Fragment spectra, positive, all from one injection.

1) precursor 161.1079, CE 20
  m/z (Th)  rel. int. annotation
   161.108        100 precursor
   144.082          7 C10H10N+
   133.066          6
    44.050          5   C2H6N+
   105.071          3    C8H9+
   133.077          3  C8H9N2+
   117.071          2    C9H9+
   133.102          2
   143.091          2
    91.055          1    C7H7+
   119.086          1   C9H11+
   113.071          1
   101.060          1
   116.071          1
   134.097          1  C9H12N+
   133.015          1
   118.066          1   C8H8N+
    58.066          1   C3H8N+
   102.007          1
   127.060          1
Assignment: C10H13N2+; most likely C10H12N2 as [M+H]+. No structure assigned.
Structure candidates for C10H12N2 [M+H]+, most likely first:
Tryptamine, NCCc1c[nH]c2ccccc12, p=0.22
tolazoline, c1ccc(CC2=NCCN2)cc1, p=0.05
not listed, p=0.73

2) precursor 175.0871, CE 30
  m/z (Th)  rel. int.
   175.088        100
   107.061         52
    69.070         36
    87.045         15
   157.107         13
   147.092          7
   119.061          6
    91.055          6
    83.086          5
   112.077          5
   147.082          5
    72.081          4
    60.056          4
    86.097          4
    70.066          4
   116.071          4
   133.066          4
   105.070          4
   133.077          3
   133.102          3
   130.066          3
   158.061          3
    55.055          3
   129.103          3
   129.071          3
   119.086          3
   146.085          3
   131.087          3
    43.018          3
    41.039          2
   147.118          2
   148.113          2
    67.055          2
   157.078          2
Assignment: Unassigned.

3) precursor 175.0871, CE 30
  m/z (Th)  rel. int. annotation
   175.088        100 precursor
   107.061         80  C6H7N2+
    69.070         57
   157.106         19
    87.045         16
   119.061         11  C7H7N2+
   147.092          9 C9H11N2+
   119.086          6   C9H11+
    60.056          6
    72.081          5
   116.071          5
   133.077          5  C8H9N2+
    83.086          5
    70.066          4   C4H8N+
   147.082          4
    55.055          4    C4H7+
   112.076          4
    41.039          4    C3H5+
    91.055          4    C7H7+
Assignment: Best ion formula, uncertain: C10H11N2O+.

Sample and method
MS platform: Thermo Orbitrap Exploris 480
Material: feces
Clinical group: ME/CFS patient
Extract: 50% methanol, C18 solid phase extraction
Sample: sample source: Fecal sample; condition: MECFS; chromatography: Reversed phase; CORTECS UPLC T3 (50 x 2.1mm, 1.6um)
Data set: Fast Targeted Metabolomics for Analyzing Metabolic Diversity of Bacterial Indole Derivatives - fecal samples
